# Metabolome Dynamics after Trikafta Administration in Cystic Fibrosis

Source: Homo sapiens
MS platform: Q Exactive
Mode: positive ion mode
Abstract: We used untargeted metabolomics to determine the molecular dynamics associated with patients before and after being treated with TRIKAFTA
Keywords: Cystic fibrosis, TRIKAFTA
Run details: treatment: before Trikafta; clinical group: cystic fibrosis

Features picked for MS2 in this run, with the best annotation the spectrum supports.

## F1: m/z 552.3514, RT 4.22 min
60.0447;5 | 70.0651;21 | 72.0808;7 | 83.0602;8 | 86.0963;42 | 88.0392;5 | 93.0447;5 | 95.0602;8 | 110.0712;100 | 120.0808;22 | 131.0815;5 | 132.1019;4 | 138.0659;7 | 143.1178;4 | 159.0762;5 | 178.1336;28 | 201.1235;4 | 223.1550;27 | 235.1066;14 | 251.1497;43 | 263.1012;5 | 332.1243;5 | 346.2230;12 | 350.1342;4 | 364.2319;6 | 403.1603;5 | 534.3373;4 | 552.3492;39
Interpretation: Likely formula C26H45N7O6 ([M+H]+, ion C26H46N7O6+). Class: Polypeptides. (p = 0.97).
Peaks: 60.0447 = C2H6NO+; 70.0651 = C4H8N+; 72.0808 = C4H10N+; 83.0602 = C4H7N2+; 86.0963 = C5H12N+; 88.0392 = C3H6NO2+; 93.0447 = C5H5N2+; 95.0602 = C5H7N2+; 110.0712 = C5H8N3+; 120.0808 = C8H10N+; 131.0815 = C5H11N2O2+; 132.1019 = C6H14NO2+; 138.0659 = C6H8N3O+; 143.1178 = C7H15N2O+; 159.0762 = C6H11N2O3+; 178.1336 = C10H16N3+; 223.1550 = C11H19N4O+; 350.1342 = C16H20N3O6+; 552.3492 = precursor

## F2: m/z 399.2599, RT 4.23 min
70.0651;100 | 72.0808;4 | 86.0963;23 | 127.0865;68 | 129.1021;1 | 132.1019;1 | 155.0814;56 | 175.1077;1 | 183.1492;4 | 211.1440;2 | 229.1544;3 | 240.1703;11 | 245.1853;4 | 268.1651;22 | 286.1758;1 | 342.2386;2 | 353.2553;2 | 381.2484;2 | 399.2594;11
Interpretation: Likely formula C19H34N4O5 ([M+H]+, ion C19H35N4O5+). Class: Polypeptides. (p = 1.00).
Peaks: 70.0651 = C4H8N+; 86.0963 = C5H12N+; 127.0865 = C6H11N2O+; 155.0814 = C7H11N2O2+; 240.1703 = C12H22N3O2+ loss of C7H13NO3; 268.1651 = C13H22N3O3+ loss of C6H13NO2; 399.2594 = precursor

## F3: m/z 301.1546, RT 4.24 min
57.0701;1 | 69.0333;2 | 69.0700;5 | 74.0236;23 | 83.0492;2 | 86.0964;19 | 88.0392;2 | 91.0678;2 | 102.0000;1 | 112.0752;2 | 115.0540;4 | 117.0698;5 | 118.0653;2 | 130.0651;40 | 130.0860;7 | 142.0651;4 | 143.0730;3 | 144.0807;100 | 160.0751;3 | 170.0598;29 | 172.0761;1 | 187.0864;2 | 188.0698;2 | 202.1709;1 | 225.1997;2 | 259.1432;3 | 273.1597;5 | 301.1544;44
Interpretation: Composition C17H21N2O3+; not identified further. (p = 0.99).
Peaks: 69.0700 = C5H9+; 74.0236 = C2H4NO2+; 86.0964 = C5H12N+; 117.0698 = C9H9+ loss of C8H12N2O3; 130.0651 = C9H8N+ loss of C8H13NO3; 130.0860 = C6H12NO2+ loss of C11H9NO; 144.0807 = C10H10N+ loss of C7H11NO3; 170.0598 = C11H8NO+ loss of C6H13NO2; 273.1597 = C16H21N2O2+ loss of CO; 301.1544 = precursor

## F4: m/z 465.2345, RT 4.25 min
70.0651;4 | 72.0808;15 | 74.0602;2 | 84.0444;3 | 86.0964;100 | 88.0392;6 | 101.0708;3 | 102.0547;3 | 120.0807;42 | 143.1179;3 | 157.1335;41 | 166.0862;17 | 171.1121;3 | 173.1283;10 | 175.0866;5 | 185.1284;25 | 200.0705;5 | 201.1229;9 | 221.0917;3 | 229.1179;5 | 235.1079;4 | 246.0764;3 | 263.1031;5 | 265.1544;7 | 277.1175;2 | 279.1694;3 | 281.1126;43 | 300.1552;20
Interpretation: Likely formula C22H32N4O7 ([M+H]+, ion C22H33N4O7+). Class: Polypeptides. (p = 0.98).
Peaks: 70.0651 = C4H8N+; 72.0808 = C4H10N+; 86.0964 = C5H12N+; 88.0392 = C3H6NO2+; 120.0807 = C8H10N+; 157.1335 = C8H17N2O+; 166.0862 = C9H12NO2+; 173.1283 = C8H17N2O2+; 175.0866 = C10H11N2O+; 185.1284 = C9H17N2O2+; 200.0705 = C12H10NO2+; 201.1229 = C9H17N2O3+; 229.1179 = C10H17N2O4+; 235.1079 = C12H15N2O3+; 263.1031 = C13H15N2O4+; 265.1544 = C14H21N2O3+; 281.1126 = C13H17N2O5+ loss of C9H16N2O2; 300.1552 = C13H22N3O5+ loss of C9H11NO2
Candidates for C22H32N4O7 [M+H]+, with the chance of each: 14% CC(C)CC(NC(=O)C(C)N)C(=O)NC(CC(=O)O)C(=O)NC(Cc1ccccc1)C(=O)O (in silico); 3% CCC(C)C(NC(=O)C(C)N)C(=O)NC(CC(=O)O)C(=O)NC(Cc1ccccc1)C(=O)O (in silico); 83% not listed

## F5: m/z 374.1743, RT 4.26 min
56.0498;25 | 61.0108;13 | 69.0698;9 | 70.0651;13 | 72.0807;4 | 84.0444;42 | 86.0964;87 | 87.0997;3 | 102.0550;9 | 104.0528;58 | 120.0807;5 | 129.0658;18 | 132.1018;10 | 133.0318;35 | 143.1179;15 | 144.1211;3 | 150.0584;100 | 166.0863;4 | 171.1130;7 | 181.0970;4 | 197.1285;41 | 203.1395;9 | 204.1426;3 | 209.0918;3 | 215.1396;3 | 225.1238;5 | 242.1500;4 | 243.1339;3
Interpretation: Composition C16H28N3O5S+; not identified further. (p = 0.97).
Peaks: 56.0498 = C3H6N+; 61.0108 = C2H5S+; 69.0698 = C5H9+; 70.0651 = C4H8N+; 84.0444 = C4H6NO+; 86.0964 = C5H12N+; 102.0550 = C4H8NO2+; 104.0528 = C4H10NS+; 120.0807 = C8H10N+; 129.0658 = C5H9N2O2+; 132.1018 = C6H14NO2+; 133.0318 = C5H9O2S+; 143.1179 = C7H15N2O+; 150.0584 = C5H12NO2S+; 166.0863 = C9H12NO2+; 171.1130 = C8H15N2O2+; 197.1285 = C10H17N2O2+ loss of C6H11NO3S; 203.1395 = C9H19N2O3+ loss of C7H9NO2S; 225.1238 = C11H17N2O3+ loss of C5H11NO2S; 242.1500 = C11H20N3O3+ loss of C5H8O2S

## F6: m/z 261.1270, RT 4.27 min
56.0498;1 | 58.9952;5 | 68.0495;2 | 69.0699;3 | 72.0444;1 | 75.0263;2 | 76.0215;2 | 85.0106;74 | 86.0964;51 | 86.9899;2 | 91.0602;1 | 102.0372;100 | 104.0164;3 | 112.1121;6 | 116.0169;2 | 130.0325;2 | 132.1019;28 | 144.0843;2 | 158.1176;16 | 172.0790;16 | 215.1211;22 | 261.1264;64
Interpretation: Likely formula C11H20N2O3S ([M+H]+, ion C11H21N2O3S+). Class: Carboxylic acids and derivatives. (p = 0.99).
Peaks: 58.9952 = C2H3S+; 85.0106 = C4H5S+ loss of C7H16N2O3; 86.0964 = C5H12N+ loss of C6H9NO3S; 102.0372 = C4H8NS+ loss of C7H13NO3; 112.1121 = C7H14N+ loss of C4H7NO3S; 132.1019 = C6H14NO2+ loss of C5H7NOS; 158.1176 = C8H16NO2+ loss of C3H5NOS; 172.0790 = C8H14NOS+ loss of C3H7NO2; 215.1211 = C10H19N2OS+ loss of CH2O2; 261.1264 = precursor

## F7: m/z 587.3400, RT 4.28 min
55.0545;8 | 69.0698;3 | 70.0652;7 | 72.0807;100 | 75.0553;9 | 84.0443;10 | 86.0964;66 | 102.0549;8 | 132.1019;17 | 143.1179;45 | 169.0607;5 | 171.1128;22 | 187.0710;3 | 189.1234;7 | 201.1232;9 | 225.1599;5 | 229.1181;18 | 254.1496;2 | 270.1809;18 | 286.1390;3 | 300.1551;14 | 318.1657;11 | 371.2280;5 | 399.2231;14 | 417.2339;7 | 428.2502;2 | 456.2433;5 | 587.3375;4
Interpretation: Likely formula C26H46N6O9 ([M+H]+, ion C26H47N6O9+). Class: Carboxylic acids and derivatives. (p = 1.00).
Peaks: 55.0545 = C4H7+; 70.0652 = C4H8N+; 72.0807 = C4H10N+; 75.0553 = C2H7N2O+; 84.0443 = C4H6NO+; 86.0964 = C5H12N+; 102.0549 = C4H8NO2+; 132.1019 = C6H14NO2+; 143.1179 = C7H15N2O+; 169.0607 = C7H9N2O3+; 171.1128 = C8H15N2O2+; 189.1234 = C8H17N2O3+; 201.1232 = C9H17N2O3+; 225.1599 = C12H21N2O2+; 229.1181 = C10H17N2O4+; 270.1809 = C13H24N3O3+; 300.1551 = C13H22N3O5+; 318.1657 = C13H24N3O6+; 399.2231 = C18H31N4O6+ loss of C8H16N2O3; 417.2339 = C18H33N4O7+ loss of C8H14N2O2; 456.2433 = C20H34N5O7+ loss of C6H13NO2; 587.3375 = precursor

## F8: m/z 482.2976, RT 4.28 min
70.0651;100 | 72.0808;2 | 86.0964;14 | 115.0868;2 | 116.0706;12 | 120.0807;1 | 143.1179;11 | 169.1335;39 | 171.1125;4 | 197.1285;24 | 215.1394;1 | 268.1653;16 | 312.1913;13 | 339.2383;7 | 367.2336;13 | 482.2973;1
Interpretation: Likely formula C23H39N5O6 ([M+H]+, ion C23H40N5O6+). Class: Polypeptides. (p = 0.99).
Peaks: 70.0651 = C4H8N+; 86.0964 = C5H12N+; 116.0706 = C5H10NO2+; 143.1179 = C7H15N2O+; 169.1335 = C9H17N2O+; 197.1285 = C10H17N2O2+; 268.1653 = C13H22N3O3+; 312.1913 = C15H26N3O4+ loss of C8H14N2O2; 339.2383 = C17H31N4O3+ loss of C6H9NO3; 367.2336 = C18H31N4O4+ loss of C5H9NO2; 482.2973 = precursor
